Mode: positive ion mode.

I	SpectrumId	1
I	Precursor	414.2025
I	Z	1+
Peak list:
414.2020|100% (precursor)
396.1917|23% (C22H26N3O4+ (H2O lost))
280.1442|60% (C17H18N3O+)
279.1363|4%
264.1490|8% (C17H18N3+)
262.1330|4%
252.1491|6% (C16H18N3+)
90.9771|3%
//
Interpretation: C22H28N3O5+; most likely C22H27N3O5 as [M+H]+. No structure assigned. Confidence 0.90. tR 281 s.

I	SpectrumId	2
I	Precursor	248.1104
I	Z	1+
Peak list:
248.1102|100% (precursor)
233.0858|7%
231.1074|43% (C14H17NS+•)
216.0840|6% (C13H14NS+ (CH4O lost))
185.1200|30% (C13H15N+•)
184.1125|7% (C13H14N+ (CH4OS lost))
180.0477|50% (C9H10NOS+ (C5H8 lost))
170.0964|58% (C12H12N+ (C2H6OS lost))
169.0885|5%
117.0576|15% (C8H7N+•)
//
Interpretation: Ion formula C14H18NOS+; adduct and structure open. Likely class: Indoles and derivatives. Confidence 0.96. tR 332 s.

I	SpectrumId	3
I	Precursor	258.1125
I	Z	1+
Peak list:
258.1123|100% (precursor)
181.1335|3%
143.0702|3% (C7H11O3+)
135.0441|49% (C8H7O2+)
124.0759|62% (C7H10NO+)
109.0524|12% (C6H7NO+•)
107.0495|33% (C7H7O+)
95.0496|18% (C6H7O+)
80.9485|4%
79.0548|5% (C6H7+)
//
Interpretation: C15H16NO3+; most likely C15H15NO3 as [M+H]+. No structure assigned. Confidence 0.97. tR 285 s.

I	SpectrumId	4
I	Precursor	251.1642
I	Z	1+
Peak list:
251.1638|100% (precursor)
205.1590|6% (C14H21O+ (CH2O2 lost))
167.0702|13% (C9H11O3+ (C6H12 lost))
155.0700|10% (C8H11O3+ (C7H12 lost))
153.0546|18% (C8H9O3+ (C7H14 lost))
149.1327|5% (C11H17+)
141.0543|5% (C7H9O3+)
135.1170|7% (C10H15+)
125.0598|10% (C7H9O2+)
121.1011|5% (C9H13+)
//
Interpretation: Ion formula C15H23O3+; adduct and structure open. Likely class: Pyrans. Confidence 1.00. tR 301 s.

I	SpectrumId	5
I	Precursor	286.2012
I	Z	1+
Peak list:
241.1431|100% (C13H21O4+ (C2H7N lost))
185.0807|61% (C9H13O4+)
167.0701|19%
139.0752|12% (C8H11O2+)
111.0806|6% (C7H11O+)
//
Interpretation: Ion formula C15H28NO4+; adduct and structure open. Confidence 1.00. tR 323 s.

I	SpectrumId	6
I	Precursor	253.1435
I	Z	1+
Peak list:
253.1431|100% (precursor)
235.1329|3% (C14H19O3+ (H2O lost))
197.1170|5% (C11H17O3+ (C3H4O lost))
167.0700|4% (C9H11O3+ (C5H10O lost))
159.1015|7% (C8H15O3+ (C6H6O lost))
149.0963|3% (C10H13O+)
141.0909|5% (C8H13O2+)
123.0805|9% (C8H11O+)
99.0808|15% (C6H11O+)
95.0859|38% (C7H11+)
//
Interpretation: C14H21O4+; most likely C14H20O4 as [M+H]+. No structure assigned. Confidence 0.89. tR 289 s.

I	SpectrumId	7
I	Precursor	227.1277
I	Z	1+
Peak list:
227.1267|21% (precursor)
209.1532|10%
171.0650|71% (C8H11O4+ (C4H8 lost))
153.0545|100% (C8H9O3+ (C4H10O lost))
125.0598|17% (C7H9O2+)
115.0391|12% (C5H7O3+)
111.0443|9% (C6H7O2+)
97.0652|10% (C6H9O+)
90.9771|32%
83.0133|24% (C4H3O2+)
//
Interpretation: C12H19O4+; most likely C12H18O4 as [M+H]+. No structure assigned. Confidence 0.94. tR 293 s.

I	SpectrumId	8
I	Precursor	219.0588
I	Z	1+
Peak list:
219.0585|68% (precursor)
204.0348|27% (C10H8N2OS+•)
176.0401|7%
134.0600|100% (C8H8NO+ (C3H3NS lost))
120.0446|6% (C7H6NO+ (C4H5NS lost))
95.0495|5% (C6H7O+)
82.9454|7%
//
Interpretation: C11H11N2OS+; most likely C11H10N2OS as [M+H]+. No structure assigned. Confidence 0.88. tR 344 s.
Structure candidates for C11H10N2OS [M+H]+, most likely first: 2-(3-methoxyphenyl)-1H-pyrimidine-6-thione, COc1cccc(-c2nccc(=S)[nH]2)c1 (0.07); 2-(4-methoxyphenyl)-1H-pyrimidine-6-thione, COc1ccc(-c2nccc(=S)[nH]2)cc1 (0.05); something else (0.88)

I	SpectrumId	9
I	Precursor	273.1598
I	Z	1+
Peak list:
256.1330|100% (C16H18NO2+ (NH3 lost))
214.1225|28% (C14H16NO+ (C2H5NO lost))
188.0707|5% (C11H10NO2+ (C5H11N lost))
146.0600|19% (C9H8NO+)
//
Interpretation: Level 3: related to the [M+H]+ ion of a known compound, O=C(O)CNCc1c[nH]c2ccccc12, with +C5H8 (+68.0626 Da). So [M+H]+ of C16H20N2O2. The formula is firmer than the structure. tR 269 s.

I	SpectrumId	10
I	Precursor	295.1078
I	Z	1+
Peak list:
295.1077|23% (precursor)
254.0437|7%
178.0498|100% (C9H8NO3+)
158.9641|7%
144.0445|10% (C9H6NO+)
90.9771|34%
//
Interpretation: C17H15N2O3+; most likely C17H14N2O3 as [M+H]+. No structure assigned. Confidence 0.97. tR 336 s.

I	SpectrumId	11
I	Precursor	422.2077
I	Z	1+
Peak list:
422.2089|24% (precursor)
378.2173|30% (C23H28N3O2+ (CO2 lost))
361.1914|28% (C23H25N2O2+ (CH3NO2 lost))
349.1911|73% (C22H25N2O2+ (C2H3NO2 lost))
343.1804|28% (C23H23N2O+ (CH5NO3 lost))
335.1747|25% (C21H23N2O2+ (C3H5NO2 lost))
225.0866|30% (C10H13N2O4+)
198.1276|100% (C14H16N+)
152.0705|42% (C8H10NO2+)
150.0549|70% (C8H8NO2+)
//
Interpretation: C24H28N3O4+; most likely C24H27N3O4 as [M+H]+. No structure assigned. Confidence 0.92. tR 282 s.

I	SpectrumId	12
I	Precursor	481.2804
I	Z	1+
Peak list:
241.1433|100% (C13H21O4+)
185.0809|63% (C9H13O4+)
167.0703|20% (C9H11O3+)
139.0756|11% (C8H11O2+)
111.0807|5% (C7H11O+)
93.0705|5% (C7H9+)
83.0497|4% (C5H7O+)
//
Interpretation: Ion formula C26H41O8+; adduct and structure open. Confidence 0.98. tR 322 s.

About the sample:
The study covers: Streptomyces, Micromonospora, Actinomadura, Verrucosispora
Acquired on: Q Exactive
Preparation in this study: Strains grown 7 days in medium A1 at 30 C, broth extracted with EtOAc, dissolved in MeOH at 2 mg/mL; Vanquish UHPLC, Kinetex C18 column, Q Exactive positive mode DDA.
Sample metadata: material: bacterial culture crude extract; strain: PTE-081; time: 7 days; medium: medium A1; extract: ethyl acetate; method: Q Exactive, C18, positive mode
Dataset: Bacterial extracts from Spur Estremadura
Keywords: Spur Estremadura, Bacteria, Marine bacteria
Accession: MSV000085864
